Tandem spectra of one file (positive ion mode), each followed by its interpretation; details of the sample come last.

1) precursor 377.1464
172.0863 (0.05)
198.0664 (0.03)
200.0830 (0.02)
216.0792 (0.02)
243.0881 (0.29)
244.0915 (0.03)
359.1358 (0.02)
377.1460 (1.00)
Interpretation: Level 2: Riboflavin | C17H20N4O6 | [M+H]+ | Cc1cc2nc3c(=O)[nH]c(=O)nc-3n(CC(O)C(O)C(O)CO)c2cc1C. RT = 217 s.
Assigned peaks: 377.1460 precursor; 359.1358 C17H19N4O5+ (loss of H2O); 200.0830 C11H10N3O+; 198.0664 C11H8N3O+

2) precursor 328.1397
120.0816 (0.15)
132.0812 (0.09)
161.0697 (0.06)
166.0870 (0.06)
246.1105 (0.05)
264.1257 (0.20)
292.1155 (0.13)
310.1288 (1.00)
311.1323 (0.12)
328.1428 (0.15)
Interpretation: Likely formula C15H21NO7 ([M+H]+, ion C15H22NO7+). Estimated probability 0.95. RT = 98 s.
Assigned peaks: 328.1428 precursor; 310.1288 C15H20NO6+ (loss of H2O); 264.1257 C14H18NO4+ (loss of CH2O2 + H2O); 166.0870 C9H12NO2+; 132.0812 C9H10N+; 120.0816 C8H10N+

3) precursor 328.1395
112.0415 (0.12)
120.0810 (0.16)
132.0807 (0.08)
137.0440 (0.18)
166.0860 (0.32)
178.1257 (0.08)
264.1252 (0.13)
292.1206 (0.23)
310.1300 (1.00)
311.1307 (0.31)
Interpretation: The ion is C15H22NO7+. Estimated probability 0.96. RT = 64 s.
Assigned peaks: 310.1300 C15H20NO6+ (loss of H2O); 292.1206 C15H18NO5+ (loss of 2 H2O); 264.1252 C14H18NO4+ (loss of CH2O2 + H2O); 132.0807 C9H10N+; 120.0810 C8H10N+

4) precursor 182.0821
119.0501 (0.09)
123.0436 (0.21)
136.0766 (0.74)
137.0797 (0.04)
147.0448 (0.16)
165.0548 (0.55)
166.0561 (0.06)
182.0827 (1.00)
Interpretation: [M+H]+, C9H11NO3, NC(Cc1ccc(O)cc1)C(=O)O, Tyrosine [level 2]. RT = 21 s.
Assigned peaks: 182.0827 precursor; 165.0548 C9H9O3+ (loss of NH3); 147.0448 C9H7O2+ (loss of H2O + NH3); 136.0766 C8H10NO+ (loss of CH2O2); 119.0501 C8H7O+ (loss of CH5NO2)

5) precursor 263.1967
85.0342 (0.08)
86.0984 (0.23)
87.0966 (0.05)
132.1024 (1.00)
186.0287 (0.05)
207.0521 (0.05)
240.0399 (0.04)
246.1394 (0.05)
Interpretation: The ion is C12H27N2O4+. Estimated probability 1.00. RT = 34 s.
Assigned peaks: 132.1024 C6H14NO2+

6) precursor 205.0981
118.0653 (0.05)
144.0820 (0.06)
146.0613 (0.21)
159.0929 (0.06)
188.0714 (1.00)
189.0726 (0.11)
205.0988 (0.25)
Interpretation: C11H12N2O2, seen as [M+H]+. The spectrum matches Tryptophan, NC(Cc1c[nH]c2ccccc12)C(=O)O (MSI level 2). Could also be O=C(O)CNCc1c[nH]c2ccccc12. RT = 127 s.
Assigned peaks: 205.0988 precursor; 188.0714 C11H10NO2+ (loss of NH3); 159.0929 C10H11N2+ (loss of CH2O2); 146.0613 C9H8NO+ (loss of C2H5NO); 144.0820 C10H10N+ (loss of CH3NO2); 118.0653 C8H8N+ (loss of C3H5NO2)

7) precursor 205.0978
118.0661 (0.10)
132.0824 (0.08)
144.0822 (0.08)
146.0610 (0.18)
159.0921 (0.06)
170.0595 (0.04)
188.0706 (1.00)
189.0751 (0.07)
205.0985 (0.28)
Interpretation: Putatively Tryptophan (C11H12N2O2, [M+H]+): NC(Cc1c[nH]c2ccccc12)C(=O)O The spectrum does not separate it from O=C(O)CNCc1c[nH]c2ccccc12. RT = 128 s.
Assigned peaks: 205.0985 precursor; 188.0706 C11H10NO2+ (loss of NH3); 159.0921 C10H11N2+ (loss of CH2O2); 146.0610 C9H8NO+ (loss of C2H5NO); 144.0822 C10H10N+ (loss of CH3NO2); 132.0824 C9H10N+ (loss of C2H3NO2); 118.0661 C8H8N+ (loss of C3H5NO2)

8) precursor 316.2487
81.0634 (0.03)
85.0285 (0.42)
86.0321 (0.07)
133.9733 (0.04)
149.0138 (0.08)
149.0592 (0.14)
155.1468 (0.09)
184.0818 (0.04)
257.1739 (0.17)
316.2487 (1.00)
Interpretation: Lipid: CAR 10:0 (C17H33NO4, [M+H]+). RT = 365 s.
Assigned peaks: 316.2487 precursor; 85.0285 C4H5O2+

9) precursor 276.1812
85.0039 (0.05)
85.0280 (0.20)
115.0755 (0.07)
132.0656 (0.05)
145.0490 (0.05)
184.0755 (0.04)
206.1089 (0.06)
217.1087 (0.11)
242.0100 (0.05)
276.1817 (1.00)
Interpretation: acylcarnitine; CAR 6:0;O; C13H25NO5; [M+H]+. RT = 160 s.
Assigned peaks: 276.1817 precursor; 217.1087 C10H17O5+ (loss of C3H9N); 132.0656 C5H10NO3+; 115.0755 C6H11O2+; 85.0280 C4H5O2+

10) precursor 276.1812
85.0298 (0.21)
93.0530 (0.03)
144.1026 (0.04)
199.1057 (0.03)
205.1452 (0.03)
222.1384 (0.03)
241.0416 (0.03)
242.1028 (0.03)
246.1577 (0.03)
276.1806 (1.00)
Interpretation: acylcarnitine; CAR 6:0;O; C13H25NO5; [M+H]+. The places of the oxygens and of any double bond are not determined. RT = 158 s.
Assigned peaks: 276.1806 precursor; 205.1452 C10H21O4+ (loss of C3H5NO); 144.1026 C7H14NO2+

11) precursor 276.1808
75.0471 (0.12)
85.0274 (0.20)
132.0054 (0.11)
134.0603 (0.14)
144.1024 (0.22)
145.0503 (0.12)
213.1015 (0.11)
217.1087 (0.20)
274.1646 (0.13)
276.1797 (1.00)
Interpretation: Level 3: CAR 6:0;O | C13H25NO5 | [M+H]+. RT = 145 s.
Assigned peaks: 276.1797 precursor; 217.1087 C10H17O5+ (loss of C3H9N); 145.0503 C6H9O4+; 144.1024 C7H14NO2+; 134.0603 C8H8NO+

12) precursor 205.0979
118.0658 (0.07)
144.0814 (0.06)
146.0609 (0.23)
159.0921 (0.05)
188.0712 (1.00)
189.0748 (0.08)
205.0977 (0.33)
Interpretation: [M+H]+, C11H12N2O2, c1cccc2[nH]cc(CC(N)C(=O)O)c12, Tryptophan [level 2] Alternative with the same formula: O=C(O)CNCc1c[nH]c2ccccc12. RT = 155 s.
Assigned peaks: 205.0977 precursor; 188.0712 C11H10NO2+ (loss of NH3); 159.0921 C10H11N2+ (loss of CH2O2); 146.0609 C9H8NO+ (loss of C2H5NO); 144.0814 C10H10N+ (loss of CH3NO2); 118.0658 C8H8N+ (loss of C3H5NO2)

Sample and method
Source: Mus musculus
Instrument: Bruker impact HD (Q-TOF)
Preparation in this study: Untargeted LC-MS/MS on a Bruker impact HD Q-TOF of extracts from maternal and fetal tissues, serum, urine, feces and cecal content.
Sample metadata: material: placenta; time: embryonic day 17.5
Data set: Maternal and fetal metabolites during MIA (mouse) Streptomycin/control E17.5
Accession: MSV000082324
